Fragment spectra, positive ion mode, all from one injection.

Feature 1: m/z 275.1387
70.066(14) C4H8N+
72.081(19) C4H10N+
74.061(24) C3H8NO+
82.066(5) C5H8N+
84.045(4)
84.081(88) C5H10N+
86.061(6) C4H8NO+
86.097(42) C5H12N+
88.040(5) C3H6NO2+
91.055(4)
93.071(4)
95.086(6) C7H11+
102.092(25) C5H12NO+
106.050(8) C3H8NO3+
107.050(4)
110.061(4)
112.040(4)
116.071(12) C5H10NO2+
120.081(6) C8H10N+
121.065(5) C8H9O+
130.065(29) C9H8N+
130.086(62) C6H12NO2+
132.081(6) C9H10N+
132.102(23) C6H14NO2+
142.086(7) C7H12NO2+
144.066(8) C6H10NO3+
157.077(4) C10H9N2+
158.060(8) C10H8NO+
160.074(8)
169.076(11) C11H9N2+
172.112(100) C12H14N+
211.123(12) C14H15N2+ (loss of CH2O2 + H2O)
229.100(7)
229.134(70) C14H17N2O+ (loss of CH2O2)
257.129(42) C15H17N2O2+ (loss of H2O)
275.139(64) C15H19N2O3+ precursor
ID: C15H19N2O3+; most likely C15H18N2O3 as [M+H]+. No structure assigned. (p = 0.95). Eluted at 8.4 min.
Ranked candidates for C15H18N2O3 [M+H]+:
- CC(C)C(NCC(=O)c1c[nH]c2ccccc12)C(=O)O (in silico): 12%
- not listed: 88%

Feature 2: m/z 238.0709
103.055(7) C8H7+
121.029(5) C7H5O2+
121.065(3)
131.049(18) C9H7O+
138.055(4)
149.060(27) C9H9O2+ (loss of C2H3NO3)
159.044(3)
164.034(29) C8H6NO3+ (loss of C3H6O2)
174.055(5) C10H8NO2+ (loss of CH2O2 + H2O)
175.039(7) C10H7O3+ (loss of CH5NO2)
177.055(11) C10H9O3+ (loss of CH3NO2)
179.118(4)
192.065(30) C10H10NO3+ (loss of CH2O2)
203.034(9) C11H7O4+ (loss of H2O + NH3)
220.060(100) C11H10NO4+ (loss of H2O)
221.129(12)
238.070(8) C11H12NO5+ precursor
ID: C11H12NO5+; most likely C11H11NO5 as [M+H]+. No structure assigned. Class: Organooxygen compounds. (p = 0.98). Eluted at 8.4 min.

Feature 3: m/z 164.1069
79.055(15) C6H7+ (loss of C4H7NO)
91.055(36) C7H7+ (loss of C3H7NO)
93.070(100) C7H9+ (loss of C3H5NO)
95.050(5) C6H7O+ (loss of C4H7N)
96.045(4)
97.053(3)
105.070(17) C8H9+ (loss of C2H5NO)
117.070(7) C9H9+ (loss of CH5NO)
119.086(67) C9H11+ (loss of CH3NO)
121.101(86) C9H13+ (loss of HNCO)
123.081(3)
129.070(4) C10H9+ (loss of H2O + NH3)
131.073(7)
136.112(5) C9H14N+ (loss of CO)
146.096(9) C10H12N+ (loss of H2O)
147.080(47) C10H11O+ (loss of NH3)
164.107(46) C10H14NO+ precursor
ID: Ion formula C10H14NO+; adduct and structure open. (p = 0.99). Eluted at 8.5 min.

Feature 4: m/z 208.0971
79.055(56) C6H7+
81.034(16) C5H5O+
81.071(17) C6H9+
91.055(45) C7H7+
93.070(21) C7H9+
95.050(29) C6H7O+
96.045(12) C5H6NO+
103.055(11) C8H7+
105.070(18) C8H9+
107.049(34) C7H7O+
107.086(15) C8H11+
109.102(16) C8H13+ (loss of C3HNO3)
115.055(15) C9H7+ (loss of C2H7NO3)
117.070(55) C9H9+ (loss of C2H5NO3)
118.065(10) C8H8N+ (loss of C3H6O3)
119.049(22) C8H7O+ (loss of C3H7NO2)
119.086(13) C9H11+ (loss of C2H3NO3)
120.081(40) C8H10N+ (loss of C3H4O3)
121.065(12) C8H9O+ (loss of C3H5NO2)
131.049(9) C9H7O+ (loss of C2H7NO2)
134.060(17) C8H8NO+ (loss of C3H6O2)
134.097(11) C9H12N+ (loss of C2H2O3)
142.123(55)
144.080(10) C10H10N+ (loss of CH2O2 + H2O)
145.065(40) C10H9O+ (loss of CH5NO2)
148.076(100) C9H10NO+ (loss of C2H4O2)
149.060(13) C9H9O2+ (loss of C2H5NO)
149.107(85)
152.107(10) C9H14NO+ (loss of C2O2)
162.055(15) C9H8NO2+ (loss of C2H6O)
162.091(71) C10H12NO+ (loss of CH2O2)
163.123(40)
180.122(10)
190.086(74) C11H12NO2+ (loss of H2O)
191.119(33)
208.097(81) C11H14NO3+ precursor
ID: Ion formula C11H14NO3+; adduct and structure open. (p = 0.92). Eluted at 8.6 min.

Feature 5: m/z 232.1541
70.074(19)
72.081(100) C4H10N+
73.065(16) C4H9O+
73.085(52)
74.069(8)
97.065(6) C6H9O+
98.069(5)
115.076(7) C6H11O2+
116.079(8)
118.086(58) C5H12NO2+
119.090(46)
169.142(12)
215.147(27)
ID: Ion formula C11H22NO4+; adduct and structure open. (p = 1.00). Eluted at 8.6 min.

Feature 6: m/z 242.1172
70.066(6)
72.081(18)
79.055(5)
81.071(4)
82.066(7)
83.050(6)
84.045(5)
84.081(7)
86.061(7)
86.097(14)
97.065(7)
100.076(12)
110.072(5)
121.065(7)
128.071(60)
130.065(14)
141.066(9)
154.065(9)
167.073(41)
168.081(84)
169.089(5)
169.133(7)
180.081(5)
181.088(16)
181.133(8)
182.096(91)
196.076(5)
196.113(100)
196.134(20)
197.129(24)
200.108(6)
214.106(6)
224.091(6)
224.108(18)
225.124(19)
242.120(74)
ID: No annotation. Eluted at 8.6 min.

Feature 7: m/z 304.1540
70.066(4)
80.050(4) C5H6N+
81.070(13) C6H9+
84.081(7) C5H10N+
86.097(20) C5H12N+
91.055(5) C7H7+
93.070(6) C7H9+
99.081(11) C6H11O+
105.070(4)
107.050(4) C7H7O+
118.065(13) C8H8N+
120.081(4)
126.055(6) C6H8NO2+
129.102(6)
131.086(4) C10H11+
132.081(18) C9H10N+
144.081(4)
146.060(26) C9H8NO+
158.096(36) C11H12N+
159.080(6) C11H11O+
160.076(22) C10H10NO+
164.071(10) C9H10NO2+
170.096(4) C12H12N+
178.086(7) C10H12NO2+
179.126(5)
186.091(20) C12H12NO+
201.066(4)
204.102(51) C12H14NO2+
212.143(8) C15H18N+ (loss of C2H4O4)
230.154(11) C15H20NO+ (loss of C2H2O3)
240.140(5) C16H18NO+ (loss of CH2O2 + H2O)
258.149(25) C16H20NO2+ (loss of CH2O2)
258.189(4)
259.152(5)
276.159(100) C16H22NO3+ (loss of CO)
304.153(21) C17H22NO4+ precursor
ID: C17H22NO4+; most likely C17H21NO4 as [M+H]+. No structure assigned. (p = 0.72). Eluted at 8.6 min.

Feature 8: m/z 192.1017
79.055(4) C6H7+
94.066(7) C6H8N+ (loss of C5H6O2)
105.070(27) C8H9+ (loss of C3H5NO2)
115.054(4) C9H7+ (loss of C2H7NO2)
122.097(100) C8H12N+ (loss of C3H2O2)
132.081(57) C9H10N+ (loss of C2H4O2)
133.065(38) C9H9O+ (loss of C2H5NO)
146.060(36) C9H8NO+ (loss of C2H6O)
146.096(17) C10H12N+ (loss of CH2O2)
150.091(92) C9H12NO+ (loss of C2H2O)
164.107(24) C10H14NO+ (loss of CO)
174.091(8) C11H12NO+ (loss of H2O)
192.101(11) C11H14NO2+ precursor
ID: Ion formula C11H14NO2+; adduct and structure open. (p = 1.00). Eluted at 8.7 min.

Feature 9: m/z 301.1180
70.066(22) C4H8N+
72.081(4)
86.097(5)
103.055(4)
112.112(3)
116.071(40) C5H10NO2+
153.066(4)
158.082(3)
158.118(11)
197.069(4)
198.078(8)
199.123(4)
209.108(4) C14H13N2+ (loss of C2H4O4)
210.092(5) C14H12NO+ (loss of C2H5NO3)
211.086(3)
212.093(8) C10H14NO4+ (loss of C6H3N)
213.102(19) C13H13N2O+ (loss of C3H4O3)
225.066(8) C13H9N2O2+ (loss of C3H8O2)
226.074(38) C13H10N2O2+•
227.082(7) C13H11N2O2+ (loss of C3H6O2)
227.118(16) C14H15N2O+ (loss of C2H2O3)
229.097(19) C13H13N2O2+ (loss of C3H4O2)
238.144(5)
239.082(3)
240.089(19) C14H12N2O2+•
241.097(100) C14H13N2O2+ (loss of C2H4O2)
255.113(55) C15H15N2O2+ (loss of CH2O2)
260.053(4)
283.107(55) C16H15N2O3+ (loss of H2O)
301.119(18) C16H17N2O4+ precursor
ID: C16H17N2O4+; most likely C16H16N2O4 as [M+H]+. No structure assigned. (p = 0.87). Eluted at 8.8 min.
Ranked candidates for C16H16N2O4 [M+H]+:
- C=CC1=C(C)C(=CC2=NC(=O)C(CCC(=O)O)=C2C)NC1=O: 15%
- not listed: 85%

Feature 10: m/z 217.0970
70.066(6) C4H8N+
72.045(18) C3H6NO+
72.081(11)
100.040(100) C4H6NO2+
118.065(62) C8H8N+ (loss of C4H5NO2)
120.081(4)
130.065(46) C9H8N+ (loss of C3H5NO2)
157.076(64) C10H9N2+ (loss of C2H4O2)
158.060(37) C10H8NO+ (loss of C2H5NO)
171.092(7) C11H11N2+ (loss of CH2O2)
172.112(6)
175.087(68) C10H11N2O+ (loss of C2H2O)
199.087(5) C12H11N2O+ (loss of H2O)
217.097(8) C12H13N2O2+ precursor
ID: Ion formula C12H13N2O2+; adduct and structure open. (p = 1.00). Eluted at 8.9 min.

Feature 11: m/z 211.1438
70.066(5) C4H8N+
81.070(16) C6H9+
84.081(3) C5H10N+
86.097(4)
93.070(2) C7H9+
95.086(3) C7H11+
98.060(1)
99.056(36) C4H7N2O+
111.056(5) C5H7N2O+
123.117(5) C9H15+ (loss of C2H4N2O2)
137.071(2) C7H9N2O+ (loss of C4H10O)
138.128(3) C9H16N+ (loss of C2H3NO2)
140.143(12) C9H18N+ (loss of C2HNO2)
150.128(4) C10H16N+ (loss of CH3NO2)
166.123(3) C10H16NO+ (loss of CH3NO)
183.149(47) C10H19N2O+ (loss of CO)
193.134(27) C11H17N2O+ (loss of H2O)
211.144(100) C11H19N2O2+ precursor
ID: Level 3: related to the [M+H-H2O]+ ion of Dethiobiotin, CC1N=C(O)NC1CCCCCC(=O)O, with +CH2 (+14.0157 Da). That gives C11H19N2O2+. Treat the relationship as a lead only. Eluted at 8.9 min.

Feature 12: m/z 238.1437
72.081(100) C4H10N+
79.055(4) C6H7+
91.055(14) C7H7+
93.070(90) C7H9+
95.050(9)
95.086(53)
98.060(13)
116.071(18)
118.087(53) C5H12NO2+
121.065(14) C8H9O+
192.138(37) C12H18NO+ (loss of CH2O2)
238.143(11) C13H20NO3+ precursor
ID: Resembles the [M+H]+ spectrum of a known compound (CC(C)C(NC(=O)CCc1ccccc1)C(=O)O, m/z 250.1438); the precursor differs by -C. So [M+H]+ of C13H19NO3. The formula is firmer than the structure. Eluted at 8.9 min.

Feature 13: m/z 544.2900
70.066(17) C4H8N+
72.081(16) C4H10N+
79.055(11) C6H7+
81.071(10) C6H9+
84.045(8) C4H6NO+
84.081(11) C5H10N+
86.097(24) C5H12N+
91.055(28) C7H7+
93.070(17) C7H9+
95.050(19) C6H7O+
95.086(7) C7H11+
103.055(8) C8H7+
105.070(13) C8H9+
109.065(10) C7H9O+
116.071(9) C5H10NO2+
117.070(8) C9H9+
119.049(8) C8H7O+
119.086(14) C9H11+
120.081(11) C8H10N+
121.065(7) C8H9O+
121.101(22) C9H13+
123.081(100) C8H11O+
124.076(7) C7H10NO+
131.086(7) C10H11+
133.102(10) C10H13+
135.080(8) C9H11O+
143.085(8) C11H11+
145.101(9) C11H13+
147.044(11) C9H7O2+
147.080(20) C10H11O+
161.096(17) C11H13O+
168.102(14) C9H14NO2+
180.103(7) C10H14NO2+
189.090(8) C12H13O2+
314.175(14) C19H24NO3+
327.159(16) C20H23O4+
ID: Ion formula C30H42NO8+; adduct and structure open. (p = 0.98). Eluted at 9.0 min.

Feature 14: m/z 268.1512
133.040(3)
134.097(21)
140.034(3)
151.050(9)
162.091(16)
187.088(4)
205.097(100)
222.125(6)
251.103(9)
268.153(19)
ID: No annotation. Eluted at 9.0 min.

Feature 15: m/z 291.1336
70.066(5) C4H8N+
80.050(17) C5H6N+
86.061(18) C4H8NO+
98.061(100) C5H8NO+
105.070(4)
120.081(48) C8H10N+
123.081(5) C8H11O+
130.065(5) C9H8N+
132.081(41) C9H10N+
166.086(34) C9H12NO2+
176.071(9) C10H10NO2+
178.086(22) C10H12NO2+
216.102(6) C13H14NO2+ (loss of C2H5NO2)
227.118(7) C14H15N2O+ (loss of CH2O2 + H2O)
245.129(7) C14H17N2O2+ (loss of CH2O2)
273.123(26) C15H17N2O3+ (loss of H2O)
291.134(13) C15H19N2O4+ precursor
ID: C15H19N2O4+; most likely C15H18N2O4 as [M+H]+. No structure assigned. Class: Carboxylic acids and derivatives. (p = 0.94). Eluted at 9.0 min.

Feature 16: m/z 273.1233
70.066(8) C4H8N+
86.097(6) C5H12N+
105.070(12) C8H9+
117.058(3)
130.065(15) C9H8N+
132.081(100) C9H10N+
176.071(15) C10H10NO2+ (loss of C5H7NO)
178.086(41) C10H12NO2+ (loss of C5H5NO)
227.118(12) C14H15N2O+ (loss of CH2O2)
273.123(17) C15H17N2O3+ precursor
ID: Ion formula C15H17N2O3+; adduct and structure open. Class: Carboxylic acids and derivatives. (p = 0.99). Eluted at 9.0 min.

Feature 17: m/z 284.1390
72.081(6)
130.065(100) C9H8N+ indolylmethyl (quinolinium)
132.081(6) C9H10N+ from *Cc1c[nH]c2ccccc12
170.060(11) C11H8NO+
284.140(17) C16H18N3O2+ precursor
ID: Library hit: cyclo(L-Trp-L-Pro); C16H17N3O2; [M+H]+; O=C1NC(Cc2c[nH]c3ccccc23)C(=O)N2CCCC12. Eluted at 9.0 min.

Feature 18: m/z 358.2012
70.066(4) C4H8N+
72.081(15) C4H10N+
84.045(3)
86.097(11) C5H12N+
91.055(4) C7H7+
93.071(4)
94.066(7) C6H8N+
95.050(9) C6H7O+
95.086(7) C7H11+
102.056(4) C4H8NO2+
105.070(10) C8H9+
109.102(6) C8H13+
116.071(6) C5H10NO2+
117.070(4)
119.086(6) C9H11+
123.081(100) C8H11O+
130.050(4) C5H8NO3+
131.086(4) C10H11+
145.101(33) C11H13+
149.107(5)
161.096(4) C11H13O+
168.102(8) C9H14NO2+
173.096(16) C12H13O+
177.103(4)
190.123(7) C12H16NO+
191.107(6) C12H15O2+
208.133(11) C12H18NO2+
ID: Ion formula C21H28NO4+; adduct and structure open. (p = 0.93). Eluted at 9.1 min.

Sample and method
Species: Streptomyces cattleya
MS platform: Q Exactive
This injection: genotype: wild type; medium: R5A; extract: PBS
Study: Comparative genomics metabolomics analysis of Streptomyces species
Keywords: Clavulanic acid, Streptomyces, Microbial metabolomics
